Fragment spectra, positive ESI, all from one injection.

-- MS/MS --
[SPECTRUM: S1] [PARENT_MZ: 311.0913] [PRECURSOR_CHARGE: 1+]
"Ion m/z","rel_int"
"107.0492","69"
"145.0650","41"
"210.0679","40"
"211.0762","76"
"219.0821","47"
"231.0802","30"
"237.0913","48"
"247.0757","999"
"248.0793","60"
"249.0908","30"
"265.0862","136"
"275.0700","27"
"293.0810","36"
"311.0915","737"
Ion C18H15O5+, likely [M+H]+ of C18H14O5; structure open. It comes off at 3.2 min.
Assigned peaks: 107.0492: C7H7O+; 145.0650: C10H9O+; 211.0762: C14H11O2+; 237.0913: C16H13O2+ (C2H2O3 lost); 247.0757: C17H11O2+ (CH2O2 + H2O lost); 265.0862: C17H13O3+ (CH2O2 lost); 311.0915: C18H15O5+ (precursor)

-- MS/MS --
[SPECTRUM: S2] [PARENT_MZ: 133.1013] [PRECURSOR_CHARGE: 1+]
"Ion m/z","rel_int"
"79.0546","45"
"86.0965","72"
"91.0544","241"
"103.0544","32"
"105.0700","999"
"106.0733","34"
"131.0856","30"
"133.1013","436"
The ion is C10H13+. It comes off at 3.2 min.
Assigned peaks: 79.0546: C6H7+ (C4H6 lost); 91.0544: C7H7+ (C3H6 lost); 105.0700: C8H9+ (C2H4 lost); 133.1013: C10H13+ (precursor)

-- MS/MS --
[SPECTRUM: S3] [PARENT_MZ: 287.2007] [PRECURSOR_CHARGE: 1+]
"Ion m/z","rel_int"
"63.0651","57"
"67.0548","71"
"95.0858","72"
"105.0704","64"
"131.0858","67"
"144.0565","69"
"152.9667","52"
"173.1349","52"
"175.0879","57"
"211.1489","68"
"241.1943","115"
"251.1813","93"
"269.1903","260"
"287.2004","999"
The ion is C19H27O2+. It comes off at 3.2 min.
Chance of each structure for C19H26O2 [M+H]+: CC12CC=C3C(CCC45CC(O)CCC34C5)C1CCC2=O (0.10); CC1C=C2CC(=O)CCC2C2CCC3(C)C(=O)CCC3C12 (0.03); CC12CCC3C(CCC4CCCC(=O)C43C)C1=CC=C2O (0.03); other (0.84)
Assigned peaks: 67.0548: C5H7+; 95.0858: C7H11+; 105.0704: C8H9+; 131.0858: C10H11+; 144.0565: C10H8O+•; 211.1489: C16H19+ (C3H8O2 lost); 241.1943: C18H25+ (CH2O2 lost); 269.1903: C19H25O+ (H2O lost); 287.2004: C19H27O2+ (precursor)

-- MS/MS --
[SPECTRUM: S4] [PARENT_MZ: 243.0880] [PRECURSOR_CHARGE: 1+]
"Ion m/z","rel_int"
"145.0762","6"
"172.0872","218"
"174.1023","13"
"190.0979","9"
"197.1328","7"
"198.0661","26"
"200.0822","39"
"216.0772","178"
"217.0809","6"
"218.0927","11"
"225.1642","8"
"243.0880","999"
[M+H]+, C12H10N4O2, n1c(O)nc(O)c2nc3cc(C)c(C)cc3nc12, lumichrome [level 2]. It comes off at 3.2 min.
Assigned peaks: 172.0872: C10H10N3+ (C2HNO2 lost); 198.0661: C11H8N3O+ (CH3NO lost); 200.0822: C11H10N3O+ (HNCO lost); 216.0772: C11H10N3O2+ (HCN lost); 243.0880: C12H11N4O2+ (precursor)

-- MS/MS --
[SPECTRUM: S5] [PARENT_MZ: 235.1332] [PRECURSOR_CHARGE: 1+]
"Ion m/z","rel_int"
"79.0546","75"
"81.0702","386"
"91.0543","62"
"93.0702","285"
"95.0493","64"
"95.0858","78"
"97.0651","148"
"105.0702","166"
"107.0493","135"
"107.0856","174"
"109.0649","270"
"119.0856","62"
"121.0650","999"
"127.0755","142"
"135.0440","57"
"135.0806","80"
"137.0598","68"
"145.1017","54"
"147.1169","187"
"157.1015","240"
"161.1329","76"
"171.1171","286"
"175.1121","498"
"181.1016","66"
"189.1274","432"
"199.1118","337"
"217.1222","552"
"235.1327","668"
The ion is C14H19O3+. It comes off at 3.2 min.
Assigned peaks: 79.0546: C6H7+; 81.0702: C6H9+; 91.0543: C7H7+; 93.0702: C7H9+; 95.0493: C6H7O+; 95.0858: C7H11+; 97.0651: C6H9O+; 105.0702: C8H9+; 107.0493: C7H7O+; 107.0856: C8H11+; 109.0649: C7H9O+; 119.0856: C9H11+; 121.0650: C8H9O+; 127.0755: C7H11O2+; 135.0440: C8H7O2+; 135.0806: C9H11O+; 137.0598: C8H9O2+ (C6H10O lost); 145.1017: C11H13+ (C3H6O3 lost); 147.1169: C11H15+ (C3H4O3 lost); 157.1015: C12H13+ (C2H6O3 lost); 161.1329: C12H17+ (C2H2O3 lost); 171.1171: C13H15+ (CH2O2 + H2O lost); 175.1121: C12H15O+ (C2H4O2 lost); 181.1016: C14H13+ (3 H2O lost); 189.1274: C13H17O+ (CH2O2 lost); 199.1118: C14H15O+ (2 H2O lost); 217.1222: C14H17O2+ (H2O lost); 235.1327: C14H19O3+ (precursor)

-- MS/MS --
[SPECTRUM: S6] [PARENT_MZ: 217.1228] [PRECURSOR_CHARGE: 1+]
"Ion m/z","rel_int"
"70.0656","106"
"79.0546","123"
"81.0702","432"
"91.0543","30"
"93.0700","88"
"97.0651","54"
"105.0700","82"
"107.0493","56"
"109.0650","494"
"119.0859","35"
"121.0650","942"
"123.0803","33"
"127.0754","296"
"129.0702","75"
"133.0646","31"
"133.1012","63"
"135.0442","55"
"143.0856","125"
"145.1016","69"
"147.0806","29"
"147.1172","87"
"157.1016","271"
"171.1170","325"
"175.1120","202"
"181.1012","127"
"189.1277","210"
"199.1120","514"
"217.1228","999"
The ion is best explained as C14H17O2+. Possibly an in-source product of S5. It comes off at 3.2 min.
Assigned peaks: 79.0546: C6H7+; 81.0702: C6H9+; 93.0700: C7H9+; 97.0651: C6H9O+; 105.0700: C8H9+; 107.0493: C7H7O+; 109.0650: C7H9O+; 121.0650: C8H9O+ (C6H8O lost); 127.0754: C7H11O2+ (C7H6 lost); 129.0702: C10H9+ (C4H8O2 lost); 133.1012: C10H13+ (C4H4O2 lost); 135.0442: C8H7O2+ (C6H10 lost); 143.0856: C11H11+ (C3H6O2 lost); 145.1016: C11H13+ (C3H4O2 lost); 147.1172: C11H15+ (C3H2O2 lost); 157.1016: C12H13+ (C2H4O2 lost); 171.1170: C13H15+ (CH2O2 lost); 175.1120: C12H15O+ (C2H2O lost); 181.1012: C14H13+ (2 H2O lost); 189.1277: C13H17O+ (CO lost); 199.1120: C14H15O+ (H2O lost); 217.1228: C14H17O2+ (precursor)

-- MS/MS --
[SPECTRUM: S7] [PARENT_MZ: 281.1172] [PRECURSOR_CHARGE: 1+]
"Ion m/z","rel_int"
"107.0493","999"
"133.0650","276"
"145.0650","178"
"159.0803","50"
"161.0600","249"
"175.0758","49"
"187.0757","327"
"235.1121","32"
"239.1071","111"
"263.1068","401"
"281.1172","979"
The ion is C18H17O3+. It comes off at 3.2 min.
Assigned peaks: 107.0493: C7H7O+; 133.0650: C9H9O+; 145.0650: C10H9O+; 159.0803: C11H11O+; 161.0600: C10H9O2+; 175.0758: C11H11O2+; 187.0757: C12H11O2+ (C6H6O lost); 239.1071: C16H15O2+ (C2H2O lost); 263.1068: C18H15O2+ (H2O lost); 281.1172: C18H17O3+ (precursor)

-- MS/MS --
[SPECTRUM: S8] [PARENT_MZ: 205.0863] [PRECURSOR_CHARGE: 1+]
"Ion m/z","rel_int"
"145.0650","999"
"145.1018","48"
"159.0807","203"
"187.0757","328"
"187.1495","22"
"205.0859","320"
The ion is C12H13O3+. It comes off at 3.3 min.
Assigned peaks: 145.0650: C10H9O+ (C2H4O2 lost); 159.0807: C11H11O+ (CH2O2 lost); 187.0757: C12H11O2+ (H2O lost); 205.0859: C12H13O3+ (precursor)

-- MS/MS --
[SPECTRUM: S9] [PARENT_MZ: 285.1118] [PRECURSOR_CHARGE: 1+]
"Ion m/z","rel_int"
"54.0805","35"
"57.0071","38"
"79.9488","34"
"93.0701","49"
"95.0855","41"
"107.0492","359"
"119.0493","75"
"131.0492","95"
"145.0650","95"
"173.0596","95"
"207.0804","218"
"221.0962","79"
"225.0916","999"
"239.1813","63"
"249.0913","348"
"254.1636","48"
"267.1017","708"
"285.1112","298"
Ion C17H17O4+, likely [M+H]+ of C17H16O4; structure open. It comes off at 3.3 min.
Assigned peaks: 93.0701: C7H9+; 95.0855: C7H11+; 107.0492: C7H7O+; 119.0493: C8H7O+; 131.0492: C9H7O+; 145.0650: C10H9O+; 173.0596: C11H9O2+; 207.0804: C15H11O+ (C2H6O3 lost); 221.0962: C16H13O+ (CH2O2 + H2O lost); 225.0916: C15H13O2+ (C2H4O2 lost); 249.0913: C17H13O2+ (2 H2O lost); 267.1017: C17H15O3+ (H2O lost); 285.1112: C17H17O4+ (precursor)

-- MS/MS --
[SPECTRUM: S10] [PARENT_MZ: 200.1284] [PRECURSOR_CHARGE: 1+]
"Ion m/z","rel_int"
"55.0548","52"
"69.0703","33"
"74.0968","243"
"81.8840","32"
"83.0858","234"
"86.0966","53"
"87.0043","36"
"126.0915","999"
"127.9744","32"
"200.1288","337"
The ion is C10H18NO3+. It comes off at 3.3 min.
Assigned peaks: 55.0548: C4H7+; 74.0968: C4H12N+; 83.0858: C6H11+; 86.0966: C5H12N+; 126.0915: C7H12NO+ (C3H6O2 lost); 200.1288: C10H18NO3+ (precursor)

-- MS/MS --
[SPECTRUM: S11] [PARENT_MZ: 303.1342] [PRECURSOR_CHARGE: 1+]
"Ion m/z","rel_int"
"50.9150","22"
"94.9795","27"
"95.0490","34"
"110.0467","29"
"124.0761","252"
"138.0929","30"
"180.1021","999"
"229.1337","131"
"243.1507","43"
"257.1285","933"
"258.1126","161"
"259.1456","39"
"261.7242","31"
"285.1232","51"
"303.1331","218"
Ion C16H19N2O4+, likely [M+H]+ of C16H18N2O4; structure open. It comes off at 3.3 min.
Chance of each structure for C16H18N2O4 [M+H]+: C=CC1=C(C)C(=CC2=C(C)C(CCC(=O)O)C(=O)N2)NC1=O (0.17); other (0.83)
Assigned peaks: 124.0761: C7H10NO+; 180.1021: C10H14NO2+; 229.1337: C14H17N2O+ (C2H2O3 lost); 257.1285: C15H17N2O2+ (CH2O2 lost); 258.1126: C15H16NO3+ (CH3NO lost); 285.1232: C16H17N2O3+ (H2O lost); 303.1331: C16H19N2O4+ (precursor)

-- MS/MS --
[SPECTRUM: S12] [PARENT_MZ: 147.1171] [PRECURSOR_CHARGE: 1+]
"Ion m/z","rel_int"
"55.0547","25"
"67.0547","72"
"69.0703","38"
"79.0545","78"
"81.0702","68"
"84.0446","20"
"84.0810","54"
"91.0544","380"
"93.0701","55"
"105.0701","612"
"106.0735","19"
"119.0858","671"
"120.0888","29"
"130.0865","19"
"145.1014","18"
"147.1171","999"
The ion is C11H15+. It comes off at 3.3 min.
Assigned peaks: 67.0547: C5H7+ (C6H8 lost); 69.0703: C5H9+ (C6H6 lost); 79.0545: C6H7+ (C5H8 lost); 81.0702: C6H9+ (C5H6 lost); 91.0544: C7H7+ (C4H8 lost); 93.0701: C7H9+ (C4H6 lost); 105.0701: C8H9+ (C3H6 lost); 119.0858: C9H11+ (C2H4 lost); 147.1171: C11H15+ (precursor)

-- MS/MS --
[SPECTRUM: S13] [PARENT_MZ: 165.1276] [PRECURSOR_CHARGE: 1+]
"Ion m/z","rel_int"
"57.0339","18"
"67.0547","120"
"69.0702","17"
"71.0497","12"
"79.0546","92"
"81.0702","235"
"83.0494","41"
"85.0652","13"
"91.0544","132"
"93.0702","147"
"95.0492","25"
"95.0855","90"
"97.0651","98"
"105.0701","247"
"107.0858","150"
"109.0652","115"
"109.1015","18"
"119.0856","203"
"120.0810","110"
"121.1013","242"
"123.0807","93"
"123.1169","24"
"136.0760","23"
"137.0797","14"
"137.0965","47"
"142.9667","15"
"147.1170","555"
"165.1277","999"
Precursor ion composition C11H17O+; no structure assigned. It comes off at 3.4 min.
Assigned peaks: 67.0547: C5H7+ (C6H10O lost); 79.0546: C6H7+ (C5H10O lost); 81.0702: C6H9+ (C5H8O lost); 83.0494: C5H7O+ (C6H10 lost); 91.0544: C7H7+ (C4H10O lost); 93.0702: C7H9+ (C4H8O lost); 95.0492: C6H7O+ (C5H10 lost); 95.0855: C7H11+ (C4H6O lost); 97.0651: C6H9O+ (C5H8 lost); 105.0701: C8H9+ (C3H8O lost); 107.0858: C8H11+ (C3H6O lost); 109.0652: C7H9O+ (C4H8 lost); 119.0856: C9H11+ (C2H6O lost); 121.1013: C9H13+ (C2H4O lost); 123.0807: C8H11O+ (C3H6 lost); 123.1169: C9H15+ (C2H2O lost); 137.0965: C9H13O+ (C2H4 lost); 147.1170: C11H15+ (H2O lost); 165.1277: C11H17O+ (precursor)

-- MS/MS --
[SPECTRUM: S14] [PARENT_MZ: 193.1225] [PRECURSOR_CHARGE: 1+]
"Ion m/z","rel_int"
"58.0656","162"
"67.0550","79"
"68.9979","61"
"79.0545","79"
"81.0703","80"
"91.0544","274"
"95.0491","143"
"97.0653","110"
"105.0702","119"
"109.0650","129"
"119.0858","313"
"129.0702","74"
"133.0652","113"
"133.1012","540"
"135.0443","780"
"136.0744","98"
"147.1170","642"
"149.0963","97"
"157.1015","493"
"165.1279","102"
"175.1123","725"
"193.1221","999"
The ion is C12H17O2+. It comes off at 3.4 min.
Assigned peaks: 67.0550: C5H7+; 68.9979: C3HO2+; 79.0545: C6H7+; 81.0703: C6H9+; 91.0544: C7H7+; 95.0491: C6H7O+ (C6H10O lost); 97.0653: C6H9O+ (C6H8O lost); 105.0702: C8H9+ (C4H8O2 lost); 109.0650: C7H9O+ (C5H8O lost); 119.0858: C9H11+ (C3H6O2 lost); 129.0702: C10H9+ (C2H8O2 lost); 133.0652: C9H9O+ (C3H8O lost); 133.1012: C10H13+ (C2H4O2 lost); 135.0443: C8H7O2+ (C4H10 lost); 147.1170: C11H15+ (CH2O2 lost); 149.0963: C10H13O+ (C2H4O lost); 157.1015: C12H13+ (2 H2O lost); 165.1279: C11H17O+ (CO lost); 175.1123: C12H15O+ (H2O lost); 193.1221: C12H17O2+ (precursor)

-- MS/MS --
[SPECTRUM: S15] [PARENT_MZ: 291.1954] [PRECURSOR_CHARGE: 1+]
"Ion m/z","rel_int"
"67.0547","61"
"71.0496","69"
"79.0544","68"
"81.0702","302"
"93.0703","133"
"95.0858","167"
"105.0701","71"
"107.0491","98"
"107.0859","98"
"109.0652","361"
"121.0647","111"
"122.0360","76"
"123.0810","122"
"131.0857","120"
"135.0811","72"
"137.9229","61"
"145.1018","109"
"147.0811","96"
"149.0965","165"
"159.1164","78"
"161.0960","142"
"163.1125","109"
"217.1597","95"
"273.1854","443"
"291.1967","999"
The ion is C18H27O3+. It comes off at 3.4 min.
Assigned peaks: 67.0547: C5H7+; 71.0496: C4H7O+; 79.0544: C6H7+; 81.0702: C6H9+; 93.0703: C7H9+; 95.0858: C7H11+; 105.0701: C8H9+; 107.0491: C7H7O+; 107.0859: C8H11+; 109.0652: C7H9O+; 121.0647: C8H9O+; 122.0360: C7H6O2+•; 123.0810: C8H11O+; 131.0857: C10H11+; 135.0811: C9H11O+; 145.1018: C11H13+; 147.0811: C10H11O+; 149.0965: C10H13O+; 159.1164: C12H15+; 161.0960: C11H13O+; 163.1125: C11H15O+; 217.1597: C15H21O+ (C3H6O2 lost); 273.1854: C18H25O2+ (H2O lost); 291.1967: C18H27O3+ (precursor)

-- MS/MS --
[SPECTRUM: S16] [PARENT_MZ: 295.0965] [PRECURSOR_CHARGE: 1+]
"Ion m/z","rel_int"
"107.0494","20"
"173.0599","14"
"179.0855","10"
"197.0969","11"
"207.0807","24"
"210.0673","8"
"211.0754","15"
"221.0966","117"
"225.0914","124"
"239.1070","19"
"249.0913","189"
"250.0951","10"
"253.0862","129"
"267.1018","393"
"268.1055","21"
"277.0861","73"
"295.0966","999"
The ion is C18H15O4+. It comes off at 3.4 min.
Assigned peaks: 107.0494: C7H7O+; 207.0807: C15H11O+ (C3H4O3 lost); 221.0966: C16H13O+ (C2H2O3 lost); 225.0914: C15H13O2+ (C3H2O2 lost); 239.1070: C16H15O2+ (C2O2 lost); 249.0913: C17H13O2+ (CH2O2 lost); 253.0862: C16H13O3+ (C2H2O lost); 267.1018: C17H15O3+ (CO lost); 277.0861: C18H13O3+ (H2O lost); 295.0966: C18H15O4+ (precursor)

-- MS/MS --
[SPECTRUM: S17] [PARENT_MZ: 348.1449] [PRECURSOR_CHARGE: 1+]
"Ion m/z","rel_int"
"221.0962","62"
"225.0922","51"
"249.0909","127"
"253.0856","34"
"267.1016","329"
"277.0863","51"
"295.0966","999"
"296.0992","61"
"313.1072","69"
Ion C18H22NO6+, likely [M+NH4]+ of C18H18O6; structure open. It comes off at 3.4 min.
Chance of each structure for C18H18O6 [M+NH4]+: O=C(O)CCc1ccc(O)c(-c2cc(CCC(=O)O)ccc2O)c1 (0.09); 2,2-bis(3-hydroxyphenyl)hexanedioic acid, O=C(O)CCCC(C(=O)O)(c1cccc(O)c1)c1cccc(O)c1 (0.04); O=C(O)CCc1cccc(O)c1-c1c(O)cccc1CCC(=O)O (in silico) (0.03); other (0.84)
Assigned peaks: 221.0962: C16H13O+; 225.0922: C15H13O2+; 249.0909: C17H13O2+ (CH9NO4 lost); 267.1016: C17H15O3+ (CH7NO3 lost); 277.0863: C18H13O3+ (H9NO3 lost); 295.0966: C18H15O4+ (2 H2O + NH3 lost); 313.1072: C18H17O5+ (H2O + NH3 lost)

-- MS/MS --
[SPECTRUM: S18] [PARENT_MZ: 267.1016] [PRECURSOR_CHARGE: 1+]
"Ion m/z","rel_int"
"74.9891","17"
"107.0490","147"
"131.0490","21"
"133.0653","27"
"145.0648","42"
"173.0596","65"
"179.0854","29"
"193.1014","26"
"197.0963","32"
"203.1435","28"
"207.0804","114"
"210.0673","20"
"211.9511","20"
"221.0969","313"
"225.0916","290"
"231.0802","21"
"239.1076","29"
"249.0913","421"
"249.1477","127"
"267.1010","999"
The ion is C17H15O3+. It comes off at 3.4 min.
Assigned peaks: 107.0490: C7H7O+; 131.0490: C9H7O+; 133.0653: C9H9O+; 145.0648: C10H9O+; 173.0596: C11H9O2+ (C6H6O lost); 179.0854: C14H11+ (C3H4O3 lost); 193.1014: C15H13+ (C2H2O3 lost); 197.0963: C14H13O+ (C3H2O2 lost); 207.0804: C15H11O+ (C2H4O2 lost); 221.0969: C16H13O+ (CH2O2 lost); 225.0916: C15H13O2+ (C2H2O lost); 231.0802: C17H11O+ (2 H2O lost); 239.1076: C16H15O2+ (CO lost); 249.0913: C17H13O2+ (H2O lost); 267.1010: C17H15O3+ (precursor)

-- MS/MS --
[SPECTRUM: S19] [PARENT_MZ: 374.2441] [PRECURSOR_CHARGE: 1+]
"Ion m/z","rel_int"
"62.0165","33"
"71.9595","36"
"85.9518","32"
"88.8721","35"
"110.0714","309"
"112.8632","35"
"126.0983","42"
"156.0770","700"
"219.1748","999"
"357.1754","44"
Ion C21H32N3O3+, likely [M+H]+ of C21H31N3O3; structure open. Class: Carboxylic acids and derivatives. It comes off at 3.5 min.
Chance of each structure for C21H31N3O3 [M+H]+: CC(C)(C)c1cc(CNC(Cc2cnc[nH]2)C(=O)O)cc(C(C)(C)C)c1O (in silico) (0.20); other (0.80)
Assigned peaks: 110.0714: C5H8N3+; 156.0770: C6H10N3O2+; 219.1748: C15H23O+

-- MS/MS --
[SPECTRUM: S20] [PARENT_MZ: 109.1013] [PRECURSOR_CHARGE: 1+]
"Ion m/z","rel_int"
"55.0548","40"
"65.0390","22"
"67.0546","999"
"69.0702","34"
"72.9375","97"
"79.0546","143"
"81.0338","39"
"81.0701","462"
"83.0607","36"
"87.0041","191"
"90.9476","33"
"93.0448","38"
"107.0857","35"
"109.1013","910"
The ion is C8H13+. May be an in-source fragment. It comes off at 3.5 min.
Assigned peaks: 67.0546: C5H7+ (C3H6 lost); 79.0546: C6H7+ (C2H6 lost); 81.0701: C6H9+ (C2H4 lost); 109.1013: C8H13+ (precursor)

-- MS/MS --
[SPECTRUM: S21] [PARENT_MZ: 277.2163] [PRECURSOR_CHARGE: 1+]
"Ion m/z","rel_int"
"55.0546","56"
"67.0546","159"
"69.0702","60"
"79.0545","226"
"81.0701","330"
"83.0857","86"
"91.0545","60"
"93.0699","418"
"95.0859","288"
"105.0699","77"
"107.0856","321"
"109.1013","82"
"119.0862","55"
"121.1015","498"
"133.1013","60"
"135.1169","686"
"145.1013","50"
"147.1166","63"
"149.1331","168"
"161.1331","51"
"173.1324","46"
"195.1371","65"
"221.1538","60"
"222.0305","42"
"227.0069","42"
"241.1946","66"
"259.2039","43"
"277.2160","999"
The ion is C18H29O2+. Class: Fatty Acyls. It comes off at 3.5 min.
Assigned peaks: 55.0546: C4H7+; 67.0546: C5H7+; 69.0702: C5H9+; 79.0545: C6H7+; 81.0701: C6H9+; 83.0857: C6H11+; 91.0545: C7H7+; 93.0699: C7H9+; 95.0859: C7H11+; 105.0699: C8H9+; 107.0856: C8H11+; 109.1013: C8H13+; 119.0862: C9H11+; 121.1015: C9H13+; 133.1013: C10H13+; 135.1169: C10H15+; 145.1013: C11H13+; 147.1166: C11H15+; 149.1331: C11H17+; 161.1331: C12H17+; 173.1324: C13H17+; 221.1538: C14H21O2+ (C4H8 lost); 241.1946: C18H25+ (2 H2O lost); 277.2160: C18H29O2+ (precursor)

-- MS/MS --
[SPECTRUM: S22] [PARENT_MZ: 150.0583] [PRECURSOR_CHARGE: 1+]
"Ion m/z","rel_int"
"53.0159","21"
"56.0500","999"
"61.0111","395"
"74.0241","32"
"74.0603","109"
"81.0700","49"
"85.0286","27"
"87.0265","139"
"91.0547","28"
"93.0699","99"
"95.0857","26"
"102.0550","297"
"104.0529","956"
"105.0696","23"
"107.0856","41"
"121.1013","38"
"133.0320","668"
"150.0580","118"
C5H11NO2S, seen as [M+H]+. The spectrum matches Methionine, CSCCC(N)C(=O)O (MSI level 2). Compound class: Carboxylic acids and derivatives. It comes off at 3.5 min.
Assigned peaks: 56.0500: C3H6N+ (C2H6O2S lost); 61.0111: C2H5S+ (C3H7NO2 lost); 74.0241: C2H4NO2+ (C3H8S lost); 74.0603: C3H8NO+ (C2H4OS lost); 85.0286: C4H5O2+ (CH7NS lost); 87.0265: C4H7S+ (CH5NO2 lost); 102.0550: C4H8NO2+ (CH4S lost); 104.0529: C4H10NS+ (CH2O2 lost); 133.0320: C5H9O2S+ (NH3 lost); 150.0580: C5H12NO2S+ (precursor)

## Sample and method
Organism or sample type: Mus musculus
MS platform: Q Exactive
Study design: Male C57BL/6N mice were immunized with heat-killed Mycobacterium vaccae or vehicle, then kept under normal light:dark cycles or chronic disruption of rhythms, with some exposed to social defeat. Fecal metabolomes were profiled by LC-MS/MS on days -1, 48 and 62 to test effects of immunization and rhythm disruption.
Run details: method: C18 reverse phase, positive mode, Q Exactive; material: feces; social defeat: SHC; setting: normal light:dark cycle; treatment: vehicle (borate-buffered saline); time: day 62; latitude and longitude as deposited: 40.10 N, 107.25 W; strain: C57BL/6N
Title: ONR Primary - Stool
Repository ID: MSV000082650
